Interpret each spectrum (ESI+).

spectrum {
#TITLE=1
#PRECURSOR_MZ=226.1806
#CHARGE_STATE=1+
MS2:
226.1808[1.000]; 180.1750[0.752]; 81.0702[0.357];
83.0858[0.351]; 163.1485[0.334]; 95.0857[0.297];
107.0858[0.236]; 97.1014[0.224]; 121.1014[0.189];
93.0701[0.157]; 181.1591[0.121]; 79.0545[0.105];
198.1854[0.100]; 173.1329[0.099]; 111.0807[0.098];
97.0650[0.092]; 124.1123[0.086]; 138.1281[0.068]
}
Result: Level 3: related to the [M+H-H2O]+ ion of Brassylic acid, O=C(O)CCCCCCCCCCCC(=O)O, with +HN -O (-0.9840 Da). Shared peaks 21, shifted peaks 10. That gives C13H24NO2+. Likely change: O replaced by NH (such as acid to amide). The scaffold is a hypothesis. It comes off at 597 s.
Fragment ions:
- 226.1808 = precursor
- 181.1591 = C12H21O+ loss of CH3NO
- 180.1750 = C12H22N+ loss of CH2O2
- 173.1329 = C13H17+ loss of 2 H2O + NH3
- 163.1485 = C12H19+ loss of CH5NO2
- 138.1281 = C9H16N+ loss of C4H8O2
- 124.1123 = C8H14N+
- 121.1014 = C9H13+
- 111.0807 = C7H11O+
- 107.0858 = C8H11+
- 97.1014 = C7H13+
- 97.0650 = C6H9O+
- 95.0857 = C7H11+
- 93.0701 = C7H9+
- 83.0858 = C6H11+
- 81.0702 = C6H9+
- 79.0545 = C6H7+

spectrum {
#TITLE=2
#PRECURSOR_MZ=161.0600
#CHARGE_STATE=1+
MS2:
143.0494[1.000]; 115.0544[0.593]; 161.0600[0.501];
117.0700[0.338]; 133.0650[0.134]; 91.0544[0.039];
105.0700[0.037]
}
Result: Likely formula C10H8O2 ([M+H]+, ion C10H9O2+). It comes off at 601 s.
Fragment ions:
- 161.0600 = precursor
- 143.0494 = C10H7O+ loss of H2O
- 133.0650 = C9H9O+ loss of CO
- 117.0700 = C9H9+ loss of CO2
- 115.0544 = C9H7+ loss of CH2O2

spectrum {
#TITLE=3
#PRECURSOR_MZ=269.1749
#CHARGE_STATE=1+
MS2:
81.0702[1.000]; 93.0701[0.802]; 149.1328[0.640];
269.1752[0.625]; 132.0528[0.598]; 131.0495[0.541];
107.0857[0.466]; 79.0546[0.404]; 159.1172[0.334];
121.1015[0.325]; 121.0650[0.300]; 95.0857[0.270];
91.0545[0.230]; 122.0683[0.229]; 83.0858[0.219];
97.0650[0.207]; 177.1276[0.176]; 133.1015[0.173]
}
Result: The ion is C15H25O4+. This ion alone may not settle the call. It comes off at 604 s.
Fragment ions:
- 269.1752 = precursor
- 177.1276 = C12H17O+ loss of C3H8O3
- 159.1172 = C12H15+
- 149.1328 = C11H17+
- 133.1015 = C10H13+
- 131.0495 = C9H7O+
- 121.1015 = C9H13+
- 121.0650 = C8H9O+
- 107.0857 = C8H11+
- 97.0650 = C6H9O+
- 95.0857 = C7H11+
- 93.0701 = C7H9+
- 91.0545 = C7H7+
- 83.0858 = C6H11+
- 81.0702 = C6H9+
- 79.0546 = C6H7+

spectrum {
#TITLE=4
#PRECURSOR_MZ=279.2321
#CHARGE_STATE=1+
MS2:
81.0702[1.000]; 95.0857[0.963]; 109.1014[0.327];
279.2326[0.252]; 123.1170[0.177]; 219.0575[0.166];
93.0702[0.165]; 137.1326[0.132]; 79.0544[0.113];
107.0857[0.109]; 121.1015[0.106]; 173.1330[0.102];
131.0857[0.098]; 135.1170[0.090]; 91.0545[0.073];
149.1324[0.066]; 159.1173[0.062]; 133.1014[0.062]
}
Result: Lipid FA 18:3 (C18H30O2, [M+H]+), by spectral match. (fatty acid). It comes off at 599 s.
Fragment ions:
- 279.2326 = precursor
- 149.1324 = C11H17+
- 137.1326 = C10H17+
- 135.1170 = C10H15+
- 133.1014 = C10H13+
- 131.0857 = C10H11+
- 123.1170 = C9H15+
- 121.1015 = C9H13+
- 109.1014 = C8H13+
- 107.0857 = C8H11+
- 95.0857 = C7H11+
- 93.0702 = C7H9+
- 91.0545 = C7H7+
- 81.0702 = C6H9+
- 79.0544 = C6H7+

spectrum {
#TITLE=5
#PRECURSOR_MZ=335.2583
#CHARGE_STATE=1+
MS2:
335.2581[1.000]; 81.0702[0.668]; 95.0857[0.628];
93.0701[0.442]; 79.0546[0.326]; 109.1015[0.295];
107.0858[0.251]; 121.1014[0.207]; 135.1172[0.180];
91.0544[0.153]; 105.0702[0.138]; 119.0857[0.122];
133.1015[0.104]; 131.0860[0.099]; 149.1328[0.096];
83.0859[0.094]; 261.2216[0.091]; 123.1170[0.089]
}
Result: The ion is C21H35O3+. It comes off at 607 s.
Fragment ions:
- 335.2581 = precursor
- 261.2216 = C18H29O+ loss of C3H6O2
- 149.1328 = C11H17+
- 135.1172 = C10H15+
- 133.1015 = C10H13+
- 131.0860 = C10H11+
- 123.1170 = C9H15+
- 121.1014 = C9H13+
- 119.0857 = C9H11+
- 109.1015 = C8H13+
- 107.0858 = C8H11+
- 105.0702 = C8H9+
- 95.0857 = C7H11+
- 93.0701 = C7H9+
- 91.0544 = C7H7+
- 83.0859 = C6H11+
- 81.0702 = C6H9+
- 79.0546 = C6H7+

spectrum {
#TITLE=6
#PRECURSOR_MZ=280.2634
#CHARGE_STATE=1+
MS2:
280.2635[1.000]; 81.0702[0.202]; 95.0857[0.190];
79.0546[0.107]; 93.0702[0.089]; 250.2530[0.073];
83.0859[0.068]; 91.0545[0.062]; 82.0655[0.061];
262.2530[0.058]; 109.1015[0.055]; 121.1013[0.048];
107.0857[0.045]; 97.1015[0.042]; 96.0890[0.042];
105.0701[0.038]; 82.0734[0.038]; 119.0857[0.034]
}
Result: The ion is C18H34NO+. It comes off at 597 s.
Fragment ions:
- 280.2635 = precursor
- 262.2530 = C18H32N+ loss of H2O
- 250.2530 = C17H32N+ loss of CH2O
- 121.1013 = C9H13+
- 119.0857 = C9H11+
- 109.1015 = C8H13+
- 107.0857 = C8H11+
- 105.0701 = C8H9+
- 97.1015 = C7H13+
- 95.0857 = C7H11+
- 93.0702 = C7H9+
- 91.0545 = C7H7+
- 83.0859 = C6H11+
- 82.0655 = C5H8N+
- 81.0702 = C6H9+
- 79.0546 = C6H7+

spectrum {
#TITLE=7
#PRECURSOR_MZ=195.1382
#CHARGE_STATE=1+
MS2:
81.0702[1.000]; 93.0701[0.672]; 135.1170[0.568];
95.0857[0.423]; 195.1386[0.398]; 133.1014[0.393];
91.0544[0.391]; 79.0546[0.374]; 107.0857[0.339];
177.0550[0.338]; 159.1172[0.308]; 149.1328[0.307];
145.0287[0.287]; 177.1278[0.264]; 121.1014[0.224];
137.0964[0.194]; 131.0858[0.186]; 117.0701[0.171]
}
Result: The ion is C12H19O2+. It comes off at 594 s.
Fragment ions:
- 195.1386 = precursor
- 177.1278 = C12H17O+ loss of H2O
- 159.1172 = C12H15+ loss of 2 H2O
- 149.1328 = C11H17+ loss of CH2O2
- 137.0964 = C9H13O+ loss of C3H6O
- 135.1170 = C10H15+ loss of C2H4O2
- 133.1014 = C10H13+ loss of C2H6O2
- 131.0858 = C10H11+ loss of C2H8O2
- 121.1014 = C9H13+ loss of C3H6O2
- 117.0701 = C9H9+ loss of C3H10O2
- 107.0857 = C8H11+ loss of C4H8O2
- 95.0857 = C7H11+
- 93.0701 = C7H9+
- 91.0544 = C7H7+
- 81.0702 = C6H9+
- 79.0546 = C6H7+

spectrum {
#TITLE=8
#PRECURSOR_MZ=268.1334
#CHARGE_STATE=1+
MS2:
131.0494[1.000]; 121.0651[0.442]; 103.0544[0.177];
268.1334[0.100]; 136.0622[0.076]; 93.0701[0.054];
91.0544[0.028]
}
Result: The ion is C17H18NO2+. Likely class: Cinnamic acids and derivatives. It comes off at 603 s.
Fragment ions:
- 268.1334 = precursor
- 131.0494 = C9H7O+
- 121.0651 = C8H9O+
- 103.0544 = C8H7+
- 93.0701 = C7H9+

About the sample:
Species: Solanum lycopersicum
Mass spectrometer: Q Exactive
Sample: material: Endocarp; method: Scherzo column, positive ESI, Q Exactive; extract: methanol-water (1:1)
Dataset: Tomato Endophyte Positive Mode
